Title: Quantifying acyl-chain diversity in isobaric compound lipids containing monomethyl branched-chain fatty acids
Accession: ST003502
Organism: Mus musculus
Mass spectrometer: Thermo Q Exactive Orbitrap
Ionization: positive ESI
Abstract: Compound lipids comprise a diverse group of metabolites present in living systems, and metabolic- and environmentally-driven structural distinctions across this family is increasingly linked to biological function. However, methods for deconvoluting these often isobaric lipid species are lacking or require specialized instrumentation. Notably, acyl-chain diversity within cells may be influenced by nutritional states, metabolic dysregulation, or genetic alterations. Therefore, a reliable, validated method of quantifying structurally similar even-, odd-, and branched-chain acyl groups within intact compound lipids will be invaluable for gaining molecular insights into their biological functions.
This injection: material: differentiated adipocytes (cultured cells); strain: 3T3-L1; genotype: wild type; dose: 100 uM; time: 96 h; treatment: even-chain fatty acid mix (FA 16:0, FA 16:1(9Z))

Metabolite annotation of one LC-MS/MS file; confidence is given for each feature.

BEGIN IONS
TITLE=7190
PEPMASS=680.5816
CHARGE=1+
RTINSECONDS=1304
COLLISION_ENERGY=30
57.0700 26 C4H9+
67.0542 17 C5H7+
69.0697 20 C5H9+
71.0854 21 C5H11+
81.0695 35 C6H9+
83.0854 21 C6H11+
95.0852 24 C7H11+
97.1009 17 C7H13+
99.0803 21 C6H11O+
102.1274 100
109.1009 18 C8H13+
121.1008 23 C9H13+
127.1115 17 C8H15O+
135.1162 20 C10H15+
409.3285 87
437.3624 29 C27H49O4+
519.4398 25 C33H59O4+
547.4727 21 C38H61NO+•
END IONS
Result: Ion formula C41H78NO6+; adduct and structure open. Class: Glycerolipids. Confidence 1.00.

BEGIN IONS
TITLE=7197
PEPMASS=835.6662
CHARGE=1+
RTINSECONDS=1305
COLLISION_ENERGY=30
65.9098 3
66.0359 3
69.0695 5 C5H9+
81.0698 6 C6H9+
86.0961 35 C5H12N+
92.0102 12 C3H3NNaO+
146.9818 40 C2H5NaO4P+
238.1767 3
241.9369 4
299.6835 3
352.9753 3
482.0832 4
482.3686 4
546.4620 5 C31H65NO4P+
548.4790 4
550.5137 3
652.5991 100
776.5893 30 C44H84NNaO6P+ (C3H9N lost)
END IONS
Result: [M+Na]+ of SM 42:2;O2, C47H93N2O6P. Confidence 0.93.

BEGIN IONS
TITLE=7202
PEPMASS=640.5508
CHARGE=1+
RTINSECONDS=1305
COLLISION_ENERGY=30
57.0337 33 C3H5O+
57.0700 21 C4H9+
67.0541 15 C5H7+
69.0698 17 C5H9+
71.0854 25 C5H11+
81.0697 28 C6H9+
83.0853 19 C6H11+
85.1010 15 C6H13+
95.0855 28 C7H11+
97.1009 16 C7H13+
109.1008 16 C8H13+
121.1009 18 C9H13+
123.1163 14 C9H15+
135.1165 13 C10H15+
237.2200 13 C16H29O+
367.2828 100 C22H39O4+
369.2976 85 C22H41O4+
549.4871 31 C35H65O4+ (C3H9NO2 lost)
END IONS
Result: Ion formula probably C38H74NO6+.

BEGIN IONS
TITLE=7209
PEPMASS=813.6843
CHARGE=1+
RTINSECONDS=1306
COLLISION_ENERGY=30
86.0961 7 C5H12N+
124.9995 3
184.0727 100 C5H15NO4P+
END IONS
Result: Lipid: SM 42:2;O2 (C47H93N2O6P, [M+H]+). Only the total of carbons and double bonds is known.

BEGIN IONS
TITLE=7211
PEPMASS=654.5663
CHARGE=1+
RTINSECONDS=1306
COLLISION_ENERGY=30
57.0700 37 C4H9+
67.0541 19 C5H7+
69.0697 22 C5H9+
71.0854 77 C5H11+
81.0697 37 C6H9+
83.0854 26 C6H11+
85.1009 17 C6H13+
95.0852 44 C7H11+
97.1009 21 C7H13+
99.0802 68 C6H11O+
109.1008 30 C8H13+
121.1008 17 C9H13+
123.1162 16 C9H15+
211.2049 19 C14H27O+
237.2207 17 C16H29O+
383.3133 100 C23H43O4+
409.3285 99
521.4549 76 C33H61O4+
END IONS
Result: Level 3: TG 36:1 | C39H72O6 | [M+NH4]+. Only the total of carbons and double bonds is known.

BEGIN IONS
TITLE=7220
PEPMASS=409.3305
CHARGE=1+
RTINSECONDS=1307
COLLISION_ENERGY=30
57.0700 14 C4H9+
63.0039 11
67.0541 15 C5H7+
69.0697 44 C5H9+
71.0854 100 C5H11+
81.0695 31 C6H9+
83.0854 18 C6H11+
85.0351 10
92.0078 23
92.0127 19
95.0852 34 C7H11+
97.1010 21 C7H13+
99.0804 74 C6H11O+
121.1005 18 C9H13+
135.1158 21 C10H15+
237.2189 15
271.8940 12
409.3294 59 C25H45O4+ (precursor)
END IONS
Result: Ion formula C25H45O4+; adduct and structure open. Possibly formed in the source. Confidence 0.98.

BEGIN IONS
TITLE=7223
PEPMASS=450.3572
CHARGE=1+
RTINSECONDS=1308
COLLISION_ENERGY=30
60.0809 100 C3H10N+
71.0854 2
92.0078 3
149.0226 9 C8H5O3+
END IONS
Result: Ion formula C27H48NO4+; adduct and structure open. Confidence 0.97.

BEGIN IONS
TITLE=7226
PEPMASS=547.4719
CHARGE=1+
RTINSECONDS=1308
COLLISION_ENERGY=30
55.0543 39 C4H7+
67.0541 50 C5H7+
69.0697 65 C5H9+
81.0697 100 C6H9+
83.0854 66 C6H11+
92.0115 30
93.0694 26 C7H9+
95.0855 78 C7H11+
97.1011 57 C7H13+
109.1009 24 C8H13+
121.1009 46 C9H13+
123.1164 27 C9H15+
135.1165 39 C10H15+
149.1316 25 C11H17+
219.2095 29 C16H27+
402.1620 18
466.3959 21
547.4702 78 C35H63O4+ (precursor)
END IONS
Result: Ion C35H63O4+, likely [M+H-H2O]+ of C35H64O5; structure open. Confidence 0.91.

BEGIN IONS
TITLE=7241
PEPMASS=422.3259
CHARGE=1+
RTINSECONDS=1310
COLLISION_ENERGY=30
57.0699 9 C4H9+
71.0852 15 C5H11+
89.0594 4
92.0076 10
92.0123 7
102.1274 5
103.0817 4
149.0227 100 C8H5O3+
164.1088 4
167.0334 19 C8H7O4+
417.5070 5
END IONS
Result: Ion C25H44NO4+, likely [M+NH4]+ of C25H40O4; structure open. Confidence 0.92.

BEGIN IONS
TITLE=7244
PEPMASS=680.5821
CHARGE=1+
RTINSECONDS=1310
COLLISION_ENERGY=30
57.0699 16 C4H9+
67.0541 11 C5H7+
69.0698 17 C5H9+
71.0855 22 C5H11+
81.0698 20 C6H9+
83.0852 18 C6H11+
85.0646 11 C5H9O+
95.0853 22 C7H11+
97.1008 13 C7H13+
99.0804 31 C6H11O+
109.1008 10 C8H13+
121.1008 18 C9H13+
135.1162 15 C10H15+
237.2208 15 C16H29O+
395.3148 15 C24H43O4+
409.3301 100 C25H45O4+
547.4703 26 C35H63O4+
561.4857 9 C36H65O4+
END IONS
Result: Lipid: TG 38:2 (C41H74O6, [M+NH4]+).

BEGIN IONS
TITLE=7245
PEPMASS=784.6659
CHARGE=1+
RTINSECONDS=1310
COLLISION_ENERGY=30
57.0700 6 C4H9+
67.0541 3
71.0854 9 C5H11+
85.1010 7 C6H13+
92.0115 5
97.1013 3
236.2361 6 C16H30N+
250.2518 6 C17H32N+
252.2685 13 C17H34N+
264.2670 100 C18H34N+
282.2787 9 C18H36NO+
340.3556 4 C22H46NO+
415.6631 4
440.1153 4
END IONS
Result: [M+H]+ of HexCer 18:1;O2/22:0, C46H89NO8 (rule-based lipid annotation). Double-bond positions are not determined.

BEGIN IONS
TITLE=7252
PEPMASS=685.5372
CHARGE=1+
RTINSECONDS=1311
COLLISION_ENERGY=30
57.0700 6 C4H9+
69.0698 9 C5H9+
71.0854 11 C5H11+
74.0963 7
81.0695 11 C6H9+
83.0852 9 C6H11+
92.0068 8
92.0126 8
95.0852 11 C7H11+
99.0800 10 C6H11O+
121.1009 9 C9H13+
135.1166 8 C10H15+
409.3271 35 C23H46NaO4+
431.3116 25 C25H44NaO4+
547.4697 13
561.4858 7
569.4492 8
685.5357 100 C41H74NaO6+ (precursor)
END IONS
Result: Ion formula probably C41H74NaO6+.

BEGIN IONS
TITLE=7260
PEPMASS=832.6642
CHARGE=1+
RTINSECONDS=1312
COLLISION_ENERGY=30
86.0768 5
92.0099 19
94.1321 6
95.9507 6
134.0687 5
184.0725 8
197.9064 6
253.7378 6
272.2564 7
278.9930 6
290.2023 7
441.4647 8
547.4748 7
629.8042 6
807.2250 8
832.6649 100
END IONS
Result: No confident match or formula.

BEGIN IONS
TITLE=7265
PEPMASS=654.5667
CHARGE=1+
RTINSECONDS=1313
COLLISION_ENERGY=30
57.0700 63 C4H9+
67.0542 25 C5H7+
69.0698 35 C5H9+
71.0490 54 C4H7O+
71.0854 45 C5H11+
81.0698 47 C6H9+
83.0854 39 C6H11+
85.0645 38 C5H9O+
95.0854 58 C7H11+
97.1008 33 C7H13+
109.1008 40 C8H13+
121.1008 23 C9H13+
381.2995 85 C23H41O4+
383.3134 100 C23H43O4+
395.3138 57 C24H43O4+
409.3287 40 C25H45O4+
535.4708 37 C34H63O4+
549.4872 53 C35H65O4+
END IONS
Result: Ion formula C39H76NO6+; adduct and structure open. Confidence 0.98.

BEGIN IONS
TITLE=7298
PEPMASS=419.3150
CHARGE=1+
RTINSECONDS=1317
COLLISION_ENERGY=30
57.0699 46 C4H9+
58.9224 5
61.0622 5
71.0854 81 C5H11+
85.1010 47 C6H13+
92.0099 9
96.9101 5
149.0228 100 C8H5O3+
258.9939 7
263.1755 7
281.1177 6
END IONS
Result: Ion formula C26H43O4+; adduct and structure open. Confidence 1.00.

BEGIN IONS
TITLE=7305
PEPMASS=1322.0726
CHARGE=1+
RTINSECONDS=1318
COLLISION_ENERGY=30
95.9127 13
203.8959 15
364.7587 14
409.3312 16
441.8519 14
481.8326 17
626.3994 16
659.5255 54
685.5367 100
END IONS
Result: Unknown.

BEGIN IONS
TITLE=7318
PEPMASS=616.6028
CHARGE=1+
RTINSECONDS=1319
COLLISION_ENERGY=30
60.0444 3
67.0541 3
79.9953 3
82.0651 4
92.0090 14
215.8233 3
248.0422 5
250.2518 42 C17H32N+
252.2681 10 C17H34N+
264.2668 100
268.2633 7 C17H34NO+
271.7945 5
282.2783 15 C18H36NO+
END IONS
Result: Level 3: Cer 41:2;O2 | C41H79NO3 | [M+H-H2O]+. Only the total of carbons and double bonds is known.

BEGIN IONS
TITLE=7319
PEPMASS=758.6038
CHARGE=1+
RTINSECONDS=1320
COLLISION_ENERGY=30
55.0541 9 C4H7+
57.0702 10 C4H9+
69.0698 11 C5H9+
81.0698 11 C6H9+
83.0852 11 C6H11+
95.0855 21 C7H11+
97.1010 17 C7H13+
109.1009 14 C8H13+
121.1006 10 C9H13+
135.1164 9 C10H15+
184.0735 27 C5H15NO4P+
245.7304 8
266.2841 15 C18H36N+
321.3157 9
355.3094 9
364.2598 25 C18H39NO4P+
395.3506 100 C25H47O3+
653.2256 9
END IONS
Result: Ion C43H85NO7P+, likely [M+H]+ of C43H84NO7P; structure open. Confidence 0.96.

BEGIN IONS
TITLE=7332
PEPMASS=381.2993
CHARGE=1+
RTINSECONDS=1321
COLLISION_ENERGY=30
55.0543 23 C4H7+
57.0336 13 C3H5O+
57.0698 16 C4H9+
67.0539 29 C5H7+
69.0698 45 C5H9+
71.0489 100 C4H7O+
81.0697 62 C6H9+
83.0854 46 C6H11+
89.9972 10
92.0080 14
92.0125 11
93.0697 18 C7H9+
95.0858 45 C7H11+
97.1010 37 C7H13+
109.1009 27 C8H13+
121.1009 28 C9H13+
135.1165 27 C10H15+
381.2994 67 C23H41O4+ (precursor)
END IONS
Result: Ion formula C23H41O4+; adduct and structure open. Possibly formed in the source. Confidence 0.99.

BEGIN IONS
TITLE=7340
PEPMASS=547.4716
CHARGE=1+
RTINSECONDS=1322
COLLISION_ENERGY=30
55.0544 37 C4H7+
57.0700 31 C4H9+
67.0541 47 C5H7+
69.0697 89 C5H9+
81.0695 86 C6H9+
83.0854 68 C6H11+
95.0854 100 C7H11+
97.1010 48 C7H13+
107.0855 28 C8H11+
109.1009 36 C8H13+
111.1165 21 C8H15+
121.1011 64 C9H13+
123.1165 21 C9H15+
135.1164 48 C10H15+
137.1319 23 C10H17+
149.1325 22 C11H17+
237.2206 21 C16H29O+
547.4696 88 C35H63O4+ (precursor)
END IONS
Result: Ion formula C35H63O4+; adduct and structure open. Confidence 0.99.
